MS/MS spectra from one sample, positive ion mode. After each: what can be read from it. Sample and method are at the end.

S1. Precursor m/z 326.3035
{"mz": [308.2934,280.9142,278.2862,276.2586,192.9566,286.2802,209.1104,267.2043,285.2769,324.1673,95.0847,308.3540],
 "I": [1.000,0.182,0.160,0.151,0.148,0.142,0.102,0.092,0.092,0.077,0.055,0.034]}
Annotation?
The ion is C20H40NO2+. (p = 0.94). tR 324 s.
Peaks:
- m/z 95.0847 C7H11+
- m/z 285.2769 C18H37O2+
- m/z 308.2934 C20H38NO+

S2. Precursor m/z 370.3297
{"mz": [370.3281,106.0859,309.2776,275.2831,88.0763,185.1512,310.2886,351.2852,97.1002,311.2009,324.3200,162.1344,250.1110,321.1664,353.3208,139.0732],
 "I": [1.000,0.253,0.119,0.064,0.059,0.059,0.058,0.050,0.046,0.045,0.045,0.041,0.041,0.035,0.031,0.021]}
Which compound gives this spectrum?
The ion is C22H44NO3+. (p = 0.90). tR 406 s.
Peaks:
- m/z 88.0763 C4H10NO+
- m/z 97.1002 C7H13+
- m/z 106.0859 C4H12NO2+
- m/z 309.2776 C20H37O2+
- m/z 370.3281 C22H44NO3+ (precursor)

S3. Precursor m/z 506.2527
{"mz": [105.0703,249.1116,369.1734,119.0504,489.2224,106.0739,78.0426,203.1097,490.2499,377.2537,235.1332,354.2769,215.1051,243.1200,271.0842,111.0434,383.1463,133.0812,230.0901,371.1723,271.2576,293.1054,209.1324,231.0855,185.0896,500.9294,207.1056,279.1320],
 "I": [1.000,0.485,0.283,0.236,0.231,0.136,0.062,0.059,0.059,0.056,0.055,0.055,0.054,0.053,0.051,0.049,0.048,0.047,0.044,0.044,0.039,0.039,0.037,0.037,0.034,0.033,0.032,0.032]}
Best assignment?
The ion is C30H36NO6+. (p = 0.93). tR 413 s.
Peaks:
- m/z 105.0703 C8H9+
- m/z 111.0434 C6H7O2+
- m/z 215.1051 C14H15O2+
- m/z 235.1332 C14H19O3+
- m/z 249.1116 C14H17O4+
- m/z 369.1734 C25H23NO2+•
- m/z 383.1463 C22H23O6+

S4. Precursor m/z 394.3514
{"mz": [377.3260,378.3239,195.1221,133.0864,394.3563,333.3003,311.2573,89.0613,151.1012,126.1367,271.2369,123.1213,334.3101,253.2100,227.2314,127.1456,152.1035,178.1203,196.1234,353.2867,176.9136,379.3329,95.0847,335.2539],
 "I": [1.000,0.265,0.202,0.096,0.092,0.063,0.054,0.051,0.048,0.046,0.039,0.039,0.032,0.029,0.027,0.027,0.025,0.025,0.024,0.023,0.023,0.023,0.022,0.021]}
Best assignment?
The ion is C21H48NO5+. (p = 0.99). tR 418 s.
Peaks:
- m/z 195.1221 C8H19O5+
- m/z 333.3003 C19H41O4+
- m/z 377.3260 C21H45O5+
- m/z 378.3239 C20H44NO5+
- m/z 394.3563 C21H48NO5+ (precursor)

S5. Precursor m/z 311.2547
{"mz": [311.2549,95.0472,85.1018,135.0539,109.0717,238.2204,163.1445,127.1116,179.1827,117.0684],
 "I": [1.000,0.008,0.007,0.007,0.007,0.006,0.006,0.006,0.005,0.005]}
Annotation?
Likely formula C17H36O3 ([M+Na]+, ion C17H36NaO3+). Another ion of the same compound would help confirm this. (p = 0.92). tR 419 s.
Peaks:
- m/z 85.1018 C6H13+
- m/z 95.0472 C4H8NaO+
- m/z 127.1116 C8H15O+
- m/z 311.2549 C17H36NaO3+ (precursor)

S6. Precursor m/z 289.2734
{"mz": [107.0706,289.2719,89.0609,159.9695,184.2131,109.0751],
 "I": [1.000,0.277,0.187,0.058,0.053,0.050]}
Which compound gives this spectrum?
The ion is C17H37O3+. (p = 0.98). tR 419 s.
Peaks:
- m/z 107.0706 C4H11O3+
- m/z 289.2719 C17H37O3+ (precursor)
Candidates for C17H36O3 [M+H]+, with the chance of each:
- 8% 2-(2-tridecan-5-yloxyethoxy)ethanol, CCCCCCCCC(CCCC)OCCOCCO
- 5% 2-(2-tridecan-3-yloxyethoxy)ethanol, CCCCCCCCCCC(CC)OCCOCCO
- 5% 2-(2-tridecan-6-yloxyethoxy)ethanol, CCCCCCCC(CCCCC)OCCOCCO
- 4% 2-(2-tridecoxyethoxy)ethanol, CCCCCCCCCCCCCOCCOCCO
- 78% something else

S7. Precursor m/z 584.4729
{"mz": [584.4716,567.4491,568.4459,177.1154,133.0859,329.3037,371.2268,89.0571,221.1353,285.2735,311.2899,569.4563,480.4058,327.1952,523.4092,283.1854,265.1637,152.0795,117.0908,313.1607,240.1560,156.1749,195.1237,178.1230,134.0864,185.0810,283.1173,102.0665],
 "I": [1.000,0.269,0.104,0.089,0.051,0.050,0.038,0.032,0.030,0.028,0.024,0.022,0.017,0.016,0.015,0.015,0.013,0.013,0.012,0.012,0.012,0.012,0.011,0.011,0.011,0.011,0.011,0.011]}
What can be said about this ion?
The ion is C30H66NO9+. (p = 0.94). tR 432 s.
Peaks:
- m/z 117.0908 C6H13O2+
- m/z 133.0859 C6H13O3+
- m/z 156.1749 C10H22N+
- m/z 177.1154 C11H15NO+•
- m/z 178.1230 C11H16NO+
- m/z 185.0810 C9H13O4+
- m/z 195.1237 C8H19O5+
- m/z 265.1637 C12H25O6+
- m/z 371.2268 C16H35O9+
- m/z 480.4058 C29H54NO4+
- m/z 567.4491 C30H63O9+
- m/z 584.4716 C30H66NO9+ (precursor)

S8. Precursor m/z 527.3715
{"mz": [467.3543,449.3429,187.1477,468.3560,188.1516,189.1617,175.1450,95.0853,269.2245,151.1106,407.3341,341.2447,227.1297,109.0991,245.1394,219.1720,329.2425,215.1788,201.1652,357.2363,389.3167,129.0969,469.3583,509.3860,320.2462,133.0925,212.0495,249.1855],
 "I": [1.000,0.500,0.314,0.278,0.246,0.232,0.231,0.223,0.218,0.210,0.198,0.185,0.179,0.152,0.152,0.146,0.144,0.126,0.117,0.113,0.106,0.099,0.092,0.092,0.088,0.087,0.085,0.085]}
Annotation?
The ion is C33H51O5+. (p = 0.99). tR 467 s.
Peaks:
- m/z 95.0853 C7H11+
- m/z 151.1106 C10H15O+
- m/z 187.1477 C14H19+
- m/z 215.1788 C16H23+
- m/z 245.1394 C12H21O5+
- m/z 249.1855 C16H25O2+
- m/z 269.2245 C20H29+
- m/z 341.2447 C23H33O2+
- m/z 449.3429 C31H45O2+
- m/z 467.3543 C31H47O3+
Candidates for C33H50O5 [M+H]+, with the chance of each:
- 6% COC(=O)C12CCC3(C)C(=CCC4C5(C)CCC(=O)C(C)(C)C5CCC43C)C1CC(C)(C)C(OC(C)=O)C2
- 5% COC(=O)C12CCC(C)=C(C=CC34OC3(C)CCC3C(C)(C)C(OC(C)=O)CCC34C)C1CC(C)(C)CC2
- 89% something else

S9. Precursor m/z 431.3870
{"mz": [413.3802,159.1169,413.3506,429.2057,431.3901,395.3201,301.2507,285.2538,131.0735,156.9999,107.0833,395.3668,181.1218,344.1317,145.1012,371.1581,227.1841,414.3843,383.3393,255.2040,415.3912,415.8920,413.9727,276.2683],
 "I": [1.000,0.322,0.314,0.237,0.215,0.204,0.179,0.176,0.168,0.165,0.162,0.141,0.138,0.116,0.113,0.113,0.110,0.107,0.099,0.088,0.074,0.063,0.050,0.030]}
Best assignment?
The ion is C29H51O2+. (p = 0.94). tR 468 s.
Peaks:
- m/z 145.1012 C11H13+
- m/z 159.1169 C12H15+
- m/z 181.1218 C11H17O2+
- m/z 301.2507 C21H33O+
- m/z 395.3668 C29H47+
- m/z 413.3802 C29H49O+
- m/z 431.3901 C29H51O2+ (precursor)

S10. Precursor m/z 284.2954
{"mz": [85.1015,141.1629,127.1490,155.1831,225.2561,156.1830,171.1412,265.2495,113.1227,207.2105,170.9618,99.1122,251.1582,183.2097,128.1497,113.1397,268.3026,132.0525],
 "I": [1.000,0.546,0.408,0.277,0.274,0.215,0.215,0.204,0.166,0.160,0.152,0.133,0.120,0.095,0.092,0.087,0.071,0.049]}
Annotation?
The ion is C18H38NO+. (p = 0.96). tR 473 s.
Peaks:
- m/z 85.1015 C6H13+
- m/z 127.1490 C9H19+
- m/z 141.1629 C10H21+
- m/z 183.2097 C13H27+
- m/z 207.2105 C15H27+
- m/z 225.2561 C16H33+

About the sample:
Organism or sample type: Homo sapiens
Instrument: maXis
Preparation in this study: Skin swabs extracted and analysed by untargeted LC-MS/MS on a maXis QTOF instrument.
Sample metadata: clinical group: healthy; material: skin swab
Study: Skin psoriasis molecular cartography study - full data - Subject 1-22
Tags: Skin, Psoriasis
